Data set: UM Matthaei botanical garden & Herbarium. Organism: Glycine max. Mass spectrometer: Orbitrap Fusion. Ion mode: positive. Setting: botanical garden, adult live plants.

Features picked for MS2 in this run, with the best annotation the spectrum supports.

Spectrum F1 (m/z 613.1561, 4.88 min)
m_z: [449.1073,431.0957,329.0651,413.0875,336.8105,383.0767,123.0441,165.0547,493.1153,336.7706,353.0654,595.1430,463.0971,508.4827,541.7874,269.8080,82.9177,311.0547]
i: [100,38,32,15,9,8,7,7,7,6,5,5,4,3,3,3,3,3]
label: ["C21H21O11+","C21H19O10+","C17H13O7+","C21H17O9+",null,"C20H15O8+","C7H7O2+","C9H9O3+","C26H21O10+",null,"C19H13O7+","C30H27O13+ (loss of H2O)",null,null,null,null,null,null]
Annotation?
C30H29O14+; most likely C30H28O14 as [M+H]+. No structure assigned. Class: Flavonoids. Confidence 0.98.

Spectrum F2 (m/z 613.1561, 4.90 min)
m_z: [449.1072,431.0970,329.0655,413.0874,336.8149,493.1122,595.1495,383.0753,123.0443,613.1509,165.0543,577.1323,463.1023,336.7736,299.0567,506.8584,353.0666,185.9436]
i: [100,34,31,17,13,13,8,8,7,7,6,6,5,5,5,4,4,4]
label: ["C21H21O11+","C21H19O10+","C17H13O7+","C21H17O9+",null,"C26H21O10+",null,"C20H15O8+","C7H7O2+","C30H29O14+ (precursor)","C9H9O3+","C30H25O12+ (loss of 2 H2O)","C25H19O9+",null,"C16H11O6+",null,null,null]
Which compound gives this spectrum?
C30H29O14+; most likely C30H28O14 as [M+H]+. No structure assigned. Class: Flavonoids. Confidence 0.98.

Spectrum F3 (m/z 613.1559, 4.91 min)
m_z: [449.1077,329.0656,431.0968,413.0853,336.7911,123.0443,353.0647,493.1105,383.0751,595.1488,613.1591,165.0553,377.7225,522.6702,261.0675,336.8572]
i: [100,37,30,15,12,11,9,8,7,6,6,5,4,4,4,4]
label: ["C21H21O11+","C17H13O7+","C21H19O10+","C21H17O9+",null,"C7H7O2+","C19H13O7+",null,"C20H15O8+",null,"C30H29O14+ (precursor)","C9H9O3+",null,null,null,null]
What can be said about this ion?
C30H29O14+; most likely C30H28O14 as [M+H]+. No structure assigned. Class: Flavonoids. Confidence 0.99.

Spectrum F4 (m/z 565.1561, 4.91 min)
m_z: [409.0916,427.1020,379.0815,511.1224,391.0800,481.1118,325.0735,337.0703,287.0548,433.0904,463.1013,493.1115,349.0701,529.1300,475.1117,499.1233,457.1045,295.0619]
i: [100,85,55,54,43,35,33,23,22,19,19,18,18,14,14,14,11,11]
label: [null,"C22H19O9+",null,"C26H23O11+ (loss of 3 H2O)",null,"C25H21O10+ (loss of CH8O4)",null,"C19H13O6+",null,"C24H17O8+","C25H19O9+","C26H21O10+ (loss of H8O4)",null,null,null,"C25H23O11+ (loss of CH6O3)",null,"C17H11O5+"]
What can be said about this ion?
[M+H]+ of Isoschaftoside (C26H28O14); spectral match. O=c1cc(-c2ccc(O)cc2)oc2c(C3OC(CO)C(O)C(O)C3O)c(O)c(C3OCC(O)C(O)C3O)c(O)c12 Could also be Schaftoside (O=c1cc(-c2ccc(O)cc2)oc2c(C3OCC(O)C(O)C3O)c(O)c(C3OC(CO)C(O)C(O)C3O)c(O)c12). Compound class: Phenylpropanoids and polyketides / Flavonoids.

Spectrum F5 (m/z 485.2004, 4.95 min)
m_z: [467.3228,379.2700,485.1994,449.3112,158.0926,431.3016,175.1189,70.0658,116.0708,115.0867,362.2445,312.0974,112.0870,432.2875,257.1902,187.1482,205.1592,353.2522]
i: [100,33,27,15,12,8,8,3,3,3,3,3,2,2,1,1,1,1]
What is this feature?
Unknown.

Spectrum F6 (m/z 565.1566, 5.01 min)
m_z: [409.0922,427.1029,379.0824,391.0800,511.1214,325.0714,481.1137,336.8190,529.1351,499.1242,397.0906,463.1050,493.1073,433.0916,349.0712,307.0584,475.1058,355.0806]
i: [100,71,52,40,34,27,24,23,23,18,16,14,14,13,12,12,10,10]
label: [null,"C22H19O9+",null,null,"C26H23O11+ (loss of 3 H2O)","C18H13O6+","C25H21O10+ (loss of CH8O4)",null,"C26H25O12+ (loss of 2 H2O)","C25H23O11+ (loss of CH6O3)",null,"C25H19O9+",null,"C24H17O8+",null,null,null,"C19H15O7+"]
What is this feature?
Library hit: Isoschaftoside; C26H28O14; [M+H]+; O=c1cc(-c2ccc(O)cc2)oc2c(C3OC(CO)C(O)C(O)C3O)c(O)c(C3OCC(O)C(O)C3O)c(O)c12. Alternative with the same formula: Schaftoside (O=c1cc(-c2ccc(O)cc2)oc2c(C3OCC(O)C(O)C3O)c(O)c(C3OC(CO)C(O)C(O)C3O)c(O)c12). Belongs to Phenylpropanoids and polyketides > Flavonoids.

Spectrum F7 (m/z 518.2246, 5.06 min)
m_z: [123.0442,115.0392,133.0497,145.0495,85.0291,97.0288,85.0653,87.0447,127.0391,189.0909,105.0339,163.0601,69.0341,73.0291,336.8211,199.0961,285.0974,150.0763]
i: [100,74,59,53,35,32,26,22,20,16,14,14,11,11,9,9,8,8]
label: ["C7H7O2+","C5H7O3+","C5H9O4+","C6H9O4+","C4H5O2+","C5H5O2+","C5H9O+","C4H7O2+","C6H7O3+","C12H13O2+","C7H5O+","C6H11O5+","C4H5O+","C3H5O2+",null,"C10H15O4+","C13H17O7+","C5H12NO4+"]
What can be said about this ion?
C23H36NO12+; most likely C23H32O12 as [M+NH4]+. No structure assigned. Confidence 0.98.

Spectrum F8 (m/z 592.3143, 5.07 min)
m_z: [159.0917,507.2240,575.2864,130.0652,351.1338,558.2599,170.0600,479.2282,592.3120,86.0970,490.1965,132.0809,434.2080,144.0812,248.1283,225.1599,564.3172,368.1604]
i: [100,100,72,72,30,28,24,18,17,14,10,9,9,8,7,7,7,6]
label: ["C10H11N2+","C27H31N4O6+ (loss of C5H11N)","C32H39N4O6+ (loss of NH3)","C9H8N+","C20H19N2O4+",null,"C11H8NO+","C26H31N4O5+","C32H42N5O6+ (precursor)","C5H12N+","C27H28N3O6+","C9H10N+","C25H28N3O4+","C10H10N+","C14H18NO3+","C12H21N2O2+","C31H42N5O5+ (loss of CO)","C20H22N3O4+"]
What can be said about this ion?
C32H42N5O6+; most likely C32H41N5O6 as [M+H]+. No structure assigned. Class: Carboxylic acids and derivatives. Confidence 0.96.

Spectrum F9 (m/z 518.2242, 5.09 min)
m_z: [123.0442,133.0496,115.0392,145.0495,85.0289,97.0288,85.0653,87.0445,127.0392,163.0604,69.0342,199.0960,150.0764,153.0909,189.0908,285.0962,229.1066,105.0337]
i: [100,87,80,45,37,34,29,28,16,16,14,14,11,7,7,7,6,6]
label: ["C7H7O2+","C5H9O4+","C5H7O3+","C6H9O4+","C4H5O2+","C5H5O2+","C5H9O+","C4H7O2+","C6H7O3+","C6H11O5+","C4H5O+","C10H15O4+","C5H12NO4+","C9H13O2+","C12H13O2+","C13H17O7+","C11H17O5+","C7H5O+"]
Identity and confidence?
C23H36NO12+; most likely C23H32O12 as [M+NH4]+. No structure assigned. Confidence 0.98.

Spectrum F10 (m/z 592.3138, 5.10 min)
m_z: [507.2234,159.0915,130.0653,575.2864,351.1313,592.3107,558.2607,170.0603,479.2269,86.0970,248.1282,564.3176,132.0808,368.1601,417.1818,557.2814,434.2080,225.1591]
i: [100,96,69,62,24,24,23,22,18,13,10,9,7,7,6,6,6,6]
label: ["C27H31N4O6+ (loss of C5H11N)","C10H11N2+","C9H8N+","C32H39N4O6+ (loss of NH3)","C15H19N4O6+","C32H42N5O6+ (precursor)",null,"C11H8NO+","C26H31N4O5+","C5H12N+","C14H18NO3+","C31H42N5O5+ (loss of CO)","C9H10N+","C20H22N3O4+","C25H25N2O4+",null,"C25H28N3O4+","C12H21N2O2+"]
What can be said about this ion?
C32H42N5O6+; most likely C32H41N5O6 as [M+H]+. No structure assigned. Class: Carboxylic acids and derivatives. Confidence 0.96.

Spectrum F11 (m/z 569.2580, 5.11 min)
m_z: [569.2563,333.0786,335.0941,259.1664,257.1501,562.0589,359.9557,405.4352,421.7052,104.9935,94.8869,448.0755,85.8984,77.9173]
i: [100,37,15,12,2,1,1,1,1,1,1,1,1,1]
label: ["C26H42NaO12+ (precursor)","C11H18NaO10+","C11H20NaO10+","C15H24NaO2+",null,null,null,null,null,null,null,null,null,null]
Best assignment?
C26H42NaO12+; most likely C26H42O12 as [M+Na]+. No structure assigned. Confidence 0.99.

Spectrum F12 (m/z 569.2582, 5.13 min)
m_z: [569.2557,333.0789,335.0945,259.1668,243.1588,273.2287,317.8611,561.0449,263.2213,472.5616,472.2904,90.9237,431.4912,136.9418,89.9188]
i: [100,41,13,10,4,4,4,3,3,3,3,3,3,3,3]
label: ["C26H42NaO12+ (precursor)","C11H18NaO10+","C11H20NaO10+","C15H24NaO2+","C13H23O4+",null,null,null,"C14H31O4+",null,null,null,null,null,null]
Best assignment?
C26H42NaO12+; most likely C26H42O12 as [M+Na]+. No structure assigned. Confidence 0.94.

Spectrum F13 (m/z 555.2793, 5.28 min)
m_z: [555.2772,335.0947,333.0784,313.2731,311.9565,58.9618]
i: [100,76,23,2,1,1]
label: ["C26H44NaO11+ (precursor)","C11H20NaO10+","C11H18NaO10+",null,null,null]
Identity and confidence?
C26H44NaO11+; most likely C26H44O11 as [M+Na]+. No structure assigned. Confidence 0.97.

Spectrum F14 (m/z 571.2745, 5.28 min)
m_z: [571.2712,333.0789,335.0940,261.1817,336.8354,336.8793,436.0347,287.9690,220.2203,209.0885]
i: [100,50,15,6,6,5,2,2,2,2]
label: ["C26H44NaO12+ (precursor)","C11H18NaO10+","C11H20NaO10+","C15H26NaO2+",null,null,null,null,null,null]
What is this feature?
C26H44NaO12+; most likely C26H44O12 as [M+Na]+. No structure assigned. Confidence 0.96.

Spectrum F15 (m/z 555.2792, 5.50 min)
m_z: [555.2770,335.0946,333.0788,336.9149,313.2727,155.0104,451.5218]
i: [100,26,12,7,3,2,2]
label: ["C26H44NaO11+ (precursor)","C11H20NaO10+","C11H18NaO10+",null,"C19H37O3+",null,null]
What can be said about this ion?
C26H44NaO11+; most likely C26H44O11 as [M+Na]+. No structure assigned. Confidence 0.97.

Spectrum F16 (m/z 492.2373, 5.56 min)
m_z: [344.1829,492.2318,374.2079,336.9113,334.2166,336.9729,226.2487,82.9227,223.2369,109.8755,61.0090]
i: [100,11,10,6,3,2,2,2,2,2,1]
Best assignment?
Unknown.

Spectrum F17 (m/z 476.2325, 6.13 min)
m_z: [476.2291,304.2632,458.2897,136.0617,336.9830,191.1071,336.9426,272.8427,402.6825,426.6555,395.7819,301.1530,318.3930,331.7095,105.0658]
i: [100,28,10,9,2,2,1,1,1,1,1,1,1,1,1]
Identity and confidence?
Not annotated.

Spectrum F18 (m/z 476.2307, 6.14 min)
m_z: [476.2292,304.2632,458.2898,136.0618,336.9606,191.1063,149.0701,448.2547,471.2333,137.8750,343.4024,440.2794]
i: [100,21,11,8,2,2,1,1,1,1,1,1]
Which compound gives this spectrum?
Not annotated.

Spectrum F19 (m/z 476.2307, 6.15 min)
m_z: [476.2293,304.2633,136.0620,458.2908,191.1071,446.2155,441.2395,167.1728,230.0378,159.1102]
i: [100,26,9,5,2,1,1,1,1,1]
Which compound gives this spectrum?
No confident match or formula.

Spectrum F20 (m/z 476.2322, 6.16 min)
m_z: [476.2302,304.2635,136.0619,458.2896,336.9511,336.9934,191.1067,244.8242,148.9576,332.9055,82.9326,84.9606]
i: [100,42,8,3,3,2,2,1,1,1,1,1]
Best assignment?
Unassigned.
